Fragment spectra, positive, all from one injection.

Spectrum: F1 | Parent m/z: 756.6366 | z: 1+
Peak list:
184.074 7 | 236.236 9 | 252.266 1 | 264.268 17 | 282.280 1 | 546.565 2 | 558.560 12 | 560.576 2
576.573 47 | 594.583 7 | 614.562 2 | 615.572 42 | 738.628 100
Ion C44H86NO8+, likely [M+H]+ of C44H85NO8; structure open. Class: Sphingolipids. Elutes at 448 s.
Annotated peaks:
184.074 C12H10NO+
236.236 C16H30N+
264.268 C18H34N+
558.560 C38H72NO+ (C6H14O7 lost)
576.573 C38H74NO2+ (C6H12O6 lost)
594.583 C38H76NO3+ (C6H10O5 lost)
615.572 C41H75O3+ (C3H11NO5 lost)
738.628 C44H84NO7+ (H2O lost)

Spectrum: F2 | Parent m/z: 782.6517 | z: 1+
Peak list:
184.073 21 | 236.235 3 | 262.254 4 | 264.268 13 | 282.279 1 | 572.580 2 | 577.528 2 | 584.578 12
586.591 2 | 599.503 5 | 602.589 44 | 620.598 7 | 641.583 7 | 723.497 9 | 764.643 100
Ion C46H88NO8+, likely [M+H]+ of C46H87NO8; structure open. Class: Sphingolipids. Elutes at 451 s.
Annotated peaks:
262.254 C18H32N+
264.268 C18H34N+
584.578 C40H74NO+ (C6H14O7 lost)
602.589 C40H76NO2+ (C6H12O6 lost)
620.598 C40H78NO3+ (C6H10O5 lost)
641.583 C43H77O3+ (C3H11NO5 lost)
764.643 C46H86NO7+ (H2O lost)

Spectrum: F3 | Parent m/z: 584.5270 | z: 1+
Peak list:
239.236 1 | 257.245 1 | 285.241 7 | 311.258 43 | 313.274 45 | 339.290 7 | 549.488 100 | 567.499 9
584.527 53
Head-group and chain ions give diacylglycerol: DG 16:0_16:1, C35H66O5, [M+NH4]+. Chain lengths come from the fragments; sn-positions and double-bond positions are open. Elutes at 453 s.
Annotated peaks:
285.241 C17H33O3+
311.258 C19H35O3+
313.274 C19H37O3+
339.290 C21H39O3+
549.488 C35H65O4+ (H2O + NH3 lost)
567.499 C35H67O5+ (NH3 lost)
584.527 C35H70NO5+ precursor

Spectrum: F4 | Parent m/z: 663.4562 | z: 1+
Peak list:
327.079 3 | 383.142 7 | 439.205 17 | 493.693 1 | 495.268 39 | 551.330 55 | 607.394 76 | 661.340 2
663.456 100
[M+H]+, C42H63O4P, CC(C)(C)c1ccc(OP(=O)(Oc2ccc(C(C)(C)C)cc2C(C)(C)C)Oc2ccc(C(C)(C)C)cc2C(C)(C)C)c(C(C)(C)C)c1, Tris(2,4-di-tert-butylphenyl)phosphate [level 2]. Elutes at 459 s.
Annotated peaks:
383.142 C22H24O4P+
439.205 C26H32O4P+
495.268 C30H40O4P+ (C12H24 lost)
551.330 C34H48O4P+ (C8H16 lost)
607.394 C38H56O4P+ (C4H8 lost)
663.456 C42H64O4P+ precursor

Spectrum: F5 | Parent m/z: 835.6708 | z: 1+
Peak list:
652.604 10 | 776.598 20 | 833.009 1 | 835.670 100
[M+Na]+ of SM 42:2;O2, C47H93N2O6P. Elutes at 461 s.

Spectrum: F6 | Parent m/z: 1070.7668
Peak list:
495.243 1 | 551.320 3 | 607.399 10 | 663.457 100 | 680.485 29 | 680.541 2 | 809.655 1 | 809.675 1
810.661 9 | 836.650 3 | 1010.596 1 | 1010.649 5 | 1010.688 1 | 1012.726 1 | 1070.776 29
Unassigned. Elutes at 462 s.

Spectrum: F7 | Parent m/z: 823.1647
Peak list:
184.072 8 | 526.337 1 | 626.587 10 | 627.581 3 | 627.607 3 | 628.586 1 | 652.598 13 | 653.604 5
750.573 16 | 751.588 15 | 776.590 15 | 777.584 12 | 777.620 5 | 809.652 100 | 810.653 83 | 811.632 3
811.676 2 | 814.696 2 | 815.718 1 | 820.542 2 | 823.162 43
Not annotated. Elutes at 464 s.

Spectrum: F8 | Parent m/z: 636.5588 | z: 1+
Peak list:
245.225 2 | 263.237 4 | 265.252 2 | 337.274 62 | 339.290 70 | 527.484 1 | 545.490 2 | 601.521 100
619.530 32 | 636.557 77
Lipid: DG 18:1_18:2 (C39H70O5, [M+NH4]+). Chain lengths come from the fragments; sn-positions and double-bond positions are open. Elutes at 465 s.
Annotated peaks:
337.274 C21H37O3+
339.290 C21H39O3+
601.521 C39H69O4+ (H2O + NH3 lost)
619.530 C39H71O5+ (NH3 lost)
636.557 C39H74NO5+ precursor

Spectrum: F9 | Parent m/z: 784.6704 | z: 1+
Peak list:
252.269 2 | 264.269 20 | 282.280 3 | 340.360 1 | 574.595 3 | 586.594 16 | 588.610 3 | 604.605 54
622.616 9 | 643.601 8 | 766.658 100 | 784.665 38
Ion C46H90NO8+, likely [M+H]+ of C46H89NO8; structure open. Class: Sphingolipids. Elutes at 477 s.
Annotated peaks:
264.269 C18H34N+
586.594 C40H76NO+ (C6H14O7 lost)
604.605 C40H78NO2+ (C6H12O6 lost)
622.616 C40H80NO3+ (C6H10O5 lost)
643.601 C43H79O3+ (C3H11NO5 lost)
766.658 C46H88NO7+ (H2O lost)
784.665 C46H90NO8+ precursor

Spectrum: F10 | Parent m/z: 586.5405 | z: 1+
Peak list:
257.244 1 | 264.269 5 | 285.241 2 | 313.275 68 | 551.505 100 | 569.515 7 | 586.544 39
[M+NH4]+ of DG 16:0_16:0, C35H68O5 (rule-based lipid annotation). Branching and the place of the chain on the backbone are not determined. Elutes at 478 s.
Annotated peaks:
264.269 C18H34N+
313.275 C19H37O3+
551.505 C35H67O4+ (H2O + NH3 lost)
569.515 C35H69O5+ (NH3 lost)
586.544 C35H72NO5+ precursor

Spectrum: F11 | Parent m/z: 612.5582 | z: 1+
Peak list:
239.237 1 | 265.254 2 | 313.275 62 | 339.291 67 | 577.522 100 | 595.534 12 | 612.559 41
Lipid: DG 16:0_18:1 (C37H70O5, [M+NH4]+). Double-bond positions are not determined. Elutes at 481 s.
Annotated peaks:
313.275 C19H37O3+
339.291 C21H39O3+
577.522 C37H69O4+ (H2O + NH3 lost)
612.559 C37H74NO5+ precursor

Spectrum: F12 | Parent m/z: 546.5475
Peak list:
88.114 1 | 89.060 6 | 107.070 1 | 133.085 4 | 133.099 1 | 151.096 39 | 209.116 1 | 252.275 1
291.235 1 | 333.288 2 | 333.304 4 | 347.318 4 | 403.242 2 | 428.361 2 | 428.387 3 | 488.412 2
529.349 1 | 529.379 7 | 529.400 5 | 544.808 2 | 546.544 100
No annotation. Elutes at 483 s.

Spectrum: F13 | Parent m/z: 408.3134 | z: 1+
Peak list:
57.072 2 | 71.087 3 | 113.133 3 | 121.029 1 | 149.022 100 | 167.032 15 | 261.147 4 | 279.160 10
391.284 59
Ion C24H42NO4+, likely [M+NH4]+ of C24H38O4; structure open. Elutes at 485 s.
Annotated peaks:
149.022 C8H5O3+
167.032 C8H7O4+
279.160 C16H23O4+ (C8H19N lost)
391.284 C24H39O4+ (NH3 lost)
Possible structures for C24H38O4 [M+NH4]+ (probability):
Bis(2-ethylhexyl) terephthalate, CCCCC(CC)COC(=O)c1ccc(C(=O)OCC(CC)CCCC)cc1, p=0.30
bis(2-ethylhexyl) benzene-1,3-dicarboxylate, CCCCC(CC)COC(=O)c1cccc(C(=O)OCC(CC)CCCC)c1, p=0.05
none of these, p=0.65

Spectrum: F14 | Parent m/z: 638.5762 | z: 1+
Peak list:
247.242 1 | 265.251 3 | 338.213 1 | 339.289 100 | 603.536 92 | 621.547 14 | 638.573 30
[M+NH4]+ of DG 18:1_18:1, C39H72O5 (rule-based lipid annotation). Elutes at 486 s.
Annotated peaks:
339.289 C21H39O3+
603.536 C39H71O4+ (H2O + NH3 lost)
621.547 C39H73O5+ (NH3 lost)
638.573 C39H76NO5+ precursor

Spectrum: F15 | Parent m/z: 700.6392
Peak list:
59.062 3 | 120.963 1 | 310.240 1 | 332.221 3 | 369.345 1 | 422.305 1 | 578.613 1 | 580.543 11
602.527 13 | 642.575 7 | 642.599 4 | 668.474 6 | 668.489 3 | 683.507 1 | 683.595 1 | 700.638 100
Unknown. Elutes at 488 s.

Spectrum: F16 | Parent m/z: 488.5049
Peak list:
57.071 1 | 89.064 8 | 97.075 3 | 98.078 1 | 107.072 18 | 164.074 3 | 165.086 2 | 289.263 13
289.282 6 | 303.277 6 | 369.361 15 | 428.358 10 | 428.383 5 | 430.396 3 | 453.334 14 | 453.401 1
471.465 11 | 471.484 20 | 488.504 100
Not annotated. Elutes at 491 s.

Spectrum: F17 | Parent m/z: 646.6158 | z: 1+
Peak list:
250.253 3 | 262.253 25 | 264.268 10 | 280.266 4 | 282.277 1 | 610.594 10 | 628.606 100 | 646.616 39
Ion C42H80NO3+, likely [M+H]+ of C42H79NO3; structure open. Elutes at 491 s.
Annotated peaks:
262.253 C18H32N+
264.268 C18H34N+
610.594 C42H76NO+ (2 H2O lost)
628.606 C42H78NO2+ (H2O lost)
646.616 C42H80NO3+ precursor

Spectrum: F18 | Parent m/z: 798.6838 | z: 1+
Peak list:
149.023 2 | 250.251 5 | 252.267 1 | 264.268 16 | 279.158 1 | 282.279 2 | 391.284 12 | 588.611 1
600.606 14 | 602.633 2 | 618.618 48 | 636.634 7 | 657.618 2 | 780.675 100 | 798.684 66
Ion C47H92NO8+, likely [M+H]+ of C47H91NO8; structure open. Class: Sphingolipids. Elutes at 494 s.
Annotated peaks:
250.251 C17H32N+
264.268 C18H34N+
391.284 C24H39O4+
600.606 C41H78NO+ (C6H14O7 lost)
618.618 C41H80NO2+ (C6H12O6 lost)
780.675 C47H90NO7+ (H2O lost)
798.684 C47H92NO8+ precursor

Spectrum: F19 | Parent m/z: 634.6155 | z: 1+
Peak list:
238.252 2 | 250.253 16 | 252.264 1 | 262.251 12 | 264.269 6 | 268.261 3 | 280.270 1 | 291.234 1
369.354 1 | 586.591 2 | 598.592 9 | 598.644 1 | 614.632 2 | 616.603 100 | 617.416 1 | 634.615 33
Ion C41H80NO3+, likely [M+H]+ of C41H79NO3; structure open. Elutes at 501 s.
Annotated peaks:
250.253 C17H32N+
262.251 C18H32N+
264.269 C18H34N+
598.592 C41H76NO+ (2 H2O lost)
616.603 C41H78NO2+ (H2O lost)
634.615 C41H80NO3+ precursor

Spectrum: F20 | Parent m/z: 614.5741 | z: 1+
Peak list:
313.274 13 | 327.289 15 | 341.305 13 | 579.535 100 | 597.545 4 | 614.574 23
Ion formula probably C37H76NO5+. Elutes at 508 s.
Annotated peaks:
313.274 C19H37O3+
327.289 C20H39O3+
341.305 C21H41O3+
579.535 C37H71O4+ (H2O + NH3 lost)
597.545 C37H73O5+ (NH3 lost)
614.574 C37H76NO5+ precursor

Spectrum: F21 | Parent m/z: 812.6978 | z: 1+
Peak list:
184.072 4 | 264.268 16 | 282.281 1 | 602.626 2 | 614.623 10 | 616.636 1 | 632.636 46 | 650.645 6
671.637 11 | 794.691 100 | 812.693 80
Ion C48H94NO8+, likely [M+H]+ of C48H93NO8; structure open. Class: Sphingolipids. Elutes at 509 s.
Annotated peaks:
264.268 C18H34N+
614.623 C42H80NO+ (C6H14O7 lost)
632.636 C42H82NO2+ (C6H12O6 lost)
650.645 C42H84NO3+ (C6H10O5 lost)
671.637 C45H83O3+ (C3H11NO5 lost)
794.691 C48H92NO7+ (H2O lost)
812.693 C48H94NO8+ precursor

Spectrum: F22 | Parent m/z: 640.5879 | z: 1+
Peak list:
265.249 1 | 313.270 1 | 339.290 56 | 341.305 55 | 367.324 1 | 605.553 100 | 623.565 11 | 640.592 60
diacylglycerol; DG 18:0_18:1; C39H74O5; [M+NH4]+. Chain lengths come from the fragments; sn-positions and double-bond positions are open. Elutes at 511 s.
Annotated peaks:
339.290 C21H39O3+
341.305 C21H41O3+
605.553 C39H73O4+ (H2O + NH3 lost)
640.592 C39H78NO5+ precursor

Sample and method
Organism: Mus musculus
Material: plasma
Treatment: control diet
Strain: C57BL/6
Time: 16 weeks of age
Study: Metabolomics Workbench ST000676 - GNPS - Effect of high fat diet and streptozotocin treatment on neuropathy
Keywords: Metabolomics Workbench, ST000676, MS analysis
